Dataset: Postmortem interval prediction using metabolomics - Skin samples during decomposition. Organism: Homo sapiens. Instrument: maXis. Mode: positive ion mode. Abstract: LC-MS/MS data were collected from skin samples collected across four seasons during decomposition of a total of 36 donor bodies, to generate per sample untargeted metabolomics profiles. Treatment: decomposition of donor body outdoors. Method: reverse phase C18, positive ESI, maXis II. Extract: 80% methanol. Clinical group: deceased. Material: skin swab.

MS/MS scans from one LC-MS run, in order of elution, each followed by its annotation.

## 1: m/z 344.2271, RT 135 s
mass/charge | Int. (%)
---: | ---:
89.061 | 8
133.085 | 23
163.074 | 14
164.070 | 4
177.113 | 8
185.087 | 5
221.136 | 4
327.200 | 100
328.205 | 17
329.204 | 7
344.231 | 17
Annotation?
C14H30O8, seen as [M+NH4]+; assigned to heptaethylene glycol, OCCOCCOCCOCCOCCOCCOCCO. Likely class: Organooxygen compounds. Estimated probability 0.94.
Structure candidates for C14H30O8 [M+NH4]+, most likely first: heptaethylene glycol, OCCOCCOCCOCCOCCOCCOCCO (0.94) | not listed (0.06)
Peak assignments: m/z 89.061 C4H9O2+ | m/z 133.085 C6H13O3+ | m/z 163.074 C10H11O2+ | m/z 164.070 C9H10NO2+ | m/z 177.113 C8H17O4+ | m/z 327.200 C14H31O8+ | m/z 344.231 C14H34NO8+ precursor

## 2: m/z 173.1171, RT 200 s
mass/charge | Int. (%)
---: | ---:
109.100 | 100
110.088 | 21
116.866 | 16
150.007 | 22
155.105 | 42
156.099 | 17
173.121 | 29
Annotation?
Likely formula C9H16O3 ([M+H]+, ion C9H17O3+). Estimated probability 0.95.
Structure candidates for C9H16O3 [M+H]+, most likely first: Hexacyclonate, O=C(O)CC1(CO)CCCCC1 (0.32) | not listed (0.68)
Peak assignments: m/z 109.100 C8H13+ | m/z 155.105 C9H15O2+

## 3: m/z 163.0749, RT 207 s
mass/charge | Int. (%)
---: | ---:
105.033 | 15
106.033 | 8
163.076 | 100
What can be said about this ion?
Composition C10H11O2+; not identified further. Estimated probability 1.00.
Structure candidates, most likely first: Benzoylacetone, CC(=O)CC(=O)c1ccccc1 as [M+H]+ (0.16) | Allyl benzoate, C=CCOC(=O)c1ccccc1 as [M+H]+ (0.16) | 3-hydroxypropyl benzoate, O=C(OCCCO)c1ccccc1 as [M+H-H2O]+ (0.04) | not listed (0.64)
Peak assignments: m/z 105.033 C7H5O+ | m/z 163.076 C10H11O2+ precursor

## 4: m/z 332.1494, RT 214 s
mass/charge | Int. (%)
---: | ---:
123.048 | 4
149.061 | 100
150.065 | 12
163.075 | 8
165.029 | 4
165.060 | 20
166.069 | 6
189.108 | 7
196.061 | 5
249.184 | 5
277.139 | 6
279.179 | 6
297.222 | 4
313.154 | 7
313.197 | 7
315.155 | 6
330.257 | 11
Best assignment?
Composition C18H22NO5+; not identified further. Estimated probability 0.94.
Peak assignments: m/z 149.061 C9H9O2+ | m/z 163.075 C10H11O2+ | m/z 196.061 C9H10NO4+

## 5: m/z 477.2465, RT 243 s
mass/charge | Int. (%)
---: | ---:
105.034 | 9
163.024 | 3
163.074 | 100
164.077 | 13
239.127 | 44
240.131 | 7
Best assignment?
Composition C26H37O8+; not identified further. Likely class: Benzene and substituted derivatives. Estimated probability 0.99.
Structure candidates for C13H18O4 [2M+H]+, most likely first: 1-(2-hydroxypropoxy)propan-2-yl benzoate, CC(O)COCC(C)OC(=O)c1ccccc1 (0.30) | 3-(3-hydroxypropoxy)propyl benzoate, O=C(OCCCOCCCO)c1ccccc1 (0.12) | 1-(1-hydroxypropan-2-yloxy)propan-2-yl benzoate, CC(CO)OCC(C)OC(=O)c1ccccc1 (0.08) | 2-(2-hydroxypropoxy)propyl benzoate, CC(O)COC(C)COC(=O)c1ccccc1 (0.07) | not listed (0.43)
Peak assignments: m/z 105.034 C7H5O+ | m/z 163.074 C10H11O2+ | m/z 239.127 C13H19O4+

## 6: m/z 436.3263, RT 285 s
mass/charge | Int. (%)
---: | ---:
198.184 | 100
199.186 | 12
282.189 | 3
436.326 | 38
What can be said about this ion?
Likely formula C22H45NO7 ([M+H]+, ion C22H46NO7+). Estimated probability 0.97.
Structure candidates for C22H45NO7 [M+H]+, most likely first: CCCCCCCCCC(=O)NCCOCCOCCOCCOCCOCCO (in silico) (0.23) | not listed (0.77)
Peak assignments: m/z 198.184 C12H24NO+ | m/z 436.326 C22H46NO7+ precursor

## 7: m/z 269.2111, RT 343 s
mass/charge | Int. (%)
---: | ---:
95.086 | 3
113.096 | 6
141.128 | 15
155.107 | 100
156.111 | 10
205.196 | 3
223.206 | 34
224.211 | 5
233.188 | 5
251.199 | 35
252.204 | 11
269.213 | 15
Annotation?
Composition C16H29O3+; not identified further. Estimated probability 0.95.
Peak assignments: m/z 113.096 C7H13O+ | m/z 141.128 C9H17O+ | m/z 155.107 C9H15O2+ | m/z 223.206 C15H27O+ | m/z 233.188 C16H25O+ | m/z 251.199 C16H27O2+ | m/z 269.213 C16H29O3+ precursor

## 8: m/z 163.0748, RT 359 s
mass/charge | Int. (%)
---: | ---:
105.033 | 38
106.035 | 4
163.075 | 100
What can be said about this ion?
Composition C10H11O2+; not identified further. May be an in-source fragment. Estimated probability 1.00.
Peak assignments: m/z 105.033 C7H5O+ | m/z 163.075 C10H11O2+ precursor

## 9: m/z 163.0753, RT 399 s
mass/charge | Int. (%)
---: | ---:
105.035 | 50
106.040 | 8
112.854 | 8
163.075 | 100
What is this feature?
Likely formula C10H10O2 ([M+H]+, ion C10H11O2+). Estimated probability 0.91.
Structure candidates for C10H10O2 [M+H]+, most likely first: Benzoylacetone, CC(=O)CC(=O)c1ccccc1 (0.38) | Allyl benzoate, C=CCOC(=O)c1ccccc1 (0.14) | 1-(7-methoxycyclohepta-1,3,4,6-tetraen-1-yl)ethanone, COC1=CC=C=CC=C1C(C)=O (0.09) | not listed (0.39)
Peak assignments: m/z 105.035 C7H5O+ | m/z 163.075 C10H11O2+ precursor

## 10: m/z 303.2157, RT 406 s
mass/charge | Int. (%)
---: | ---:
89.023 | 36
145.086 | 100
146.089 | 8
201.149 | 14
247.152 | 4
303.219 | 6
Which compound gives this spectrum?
Likely formula C16H30O5 ([M+H]+, ion C16H31O5+). Likely class: Fatty Acyls. Estimated probability 0.99.
Structure candidates for C16H30O5 [M+H]+, most likely first: dibutyl 2-butoxybutanedioate, CCCCOC(=O)CC(OCCCC)C(=O)OCCCC (0.50) | bis(2-methylpropyl) 2-(2-methylpropoxy)butanedioate, CC(C)COC(=O)CC(OCC(C)C)C(=O)OCC(C)C (0.15) | not listed (0.35)
Peak assignments: m/z 89.023 C3H5O3+ | m/z 145.086 C7H13O3+ | m/z 201.149 C11H21O3+ | m/z 247.152 C12H23O5+ | m/z 303.219 C16H31O5+ precursor

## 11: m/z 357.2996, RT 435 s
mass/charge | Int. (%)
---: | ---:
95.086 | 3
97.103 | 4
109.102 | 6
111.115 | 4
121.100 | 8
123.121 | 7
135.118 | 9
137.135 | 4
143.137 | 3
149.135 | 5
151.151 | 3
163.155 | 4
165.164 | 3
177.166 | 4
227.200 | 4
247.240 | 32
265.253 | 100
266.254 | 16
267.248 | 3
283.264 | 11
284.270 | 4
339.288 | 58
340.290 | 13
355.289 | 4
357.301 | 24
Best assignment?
[M+H]+ of C21H40O4. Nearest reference: MG 18:1; the fit is partial. Double-bond position and branching are not determined. Class: monoacylglycerol.
Peak assignments: m/z 95.086 C7H11+ | m/z 109.102 C8H13+ | m/z 111.115 C8H15+ | m/z 121.100 C9H13+ | m/z 135.118 C10H15+ | m/z 165.164 C12H21+ | m/z 227.200 C14H27O2+ | m/z 247.240 C18H31+ | m/z 265.253 C18H33O+ | m/z 283.264 C18H35O2+ | m/z 339.288 C21H39O3+ | m/z 357.301 C21H41O4+ precursor

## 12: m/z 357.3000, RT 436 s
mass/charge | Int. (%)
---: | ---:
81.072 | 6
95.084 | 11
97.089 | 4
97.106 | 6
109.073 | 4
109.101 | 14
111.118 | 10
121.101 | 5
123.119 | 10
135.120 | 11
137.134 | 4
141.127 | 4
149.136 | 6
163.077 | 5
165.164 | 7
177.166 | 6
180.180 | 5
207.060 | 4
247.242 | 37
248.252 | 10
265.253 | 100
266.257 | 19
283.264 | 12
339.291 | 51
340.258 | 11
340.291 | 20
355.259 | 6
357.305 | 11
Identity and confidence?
Level 3: C21H40O4 | [M+H]+ | MG 18:1 or isomer. Compound class: monoacylglycerol.
Peak assignments: m/z 81.072 C6H9+ | m/z 95.084 C7H11+ | m/z 109.101 C8H13+ | m/z 111.118 C8H15+ | m/z 121.101 C9H13+ | m/z 123.119 C9H15+ | m/z 165.164 C12H21+ | m/z 247.242 C18H31+ | m/z 265.253 C18H33O+ | m/z 283.264 C18H35O2+ | m/z 339.291 C21H39O3+

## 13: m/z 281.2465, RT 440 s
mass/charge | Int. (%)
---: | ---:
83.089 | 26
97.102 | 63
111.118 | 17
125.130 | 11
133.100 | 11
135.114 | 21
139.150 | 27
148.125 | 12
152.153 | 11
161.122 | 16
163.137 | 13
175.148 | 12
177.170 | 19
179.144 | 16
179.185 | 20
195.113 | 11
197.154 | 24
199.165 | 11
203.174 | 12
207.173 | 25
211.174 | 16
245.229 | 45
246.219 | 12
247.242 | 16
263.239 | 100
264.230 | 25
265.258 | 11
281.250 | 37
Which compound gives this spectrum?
Composition C18H33O2+; not identified further. Estimated probability 0.99.
Peak assignments: m/z 97.102 C7H13+ | m/z 111.118 C8H15+ | m/z 133.100 C10H13+ | m/z 179.144 C12H19O+ | m/z 197.154 C12H21O2+ | m/z 207.173 C14H23O+ | m/z 245.229 C18H29+ | m/z 263.239 C18H31O+ | m/z 281.250 C18H33O2+ precursor

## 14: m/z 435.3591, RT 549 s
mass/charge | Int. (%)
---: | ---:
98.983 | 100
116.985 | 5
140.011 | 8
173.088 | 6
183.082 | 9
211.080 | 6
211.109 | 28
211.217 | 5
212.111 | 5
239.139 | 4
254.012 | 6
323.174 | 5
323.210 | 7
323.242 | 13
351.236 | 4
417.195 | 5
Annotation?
Tris(2-ethylhexyl)phosphate, CCCCC(CC)COP(=O)(OCC(CC)CCCC)OCC(CC)CCCC or a close isomer (C24H51O4P, [M+H]+). Likely class: Organic phosphoric acids and derivatives. Estimated probability 0.93.
Structure candidates for C24H51O4P [M+H]+, most likely first: Tris(2-ethylhexyl)phosphate, CCCCC(CC)COP(=O)(OCC(CC)CCCC)OCC(CC)CCCC (0.43) | trioctyl phosphate, CCCCCCCCOP(=O)(OCCCCCCCC)OCCCCCCCC (0.04) | not listed (0.53)
Peak assignments: m/z 98.983 H4O4P+ | m/z 211.109 C8H20O4P+ | m/z 239.139 C10H24O4P+
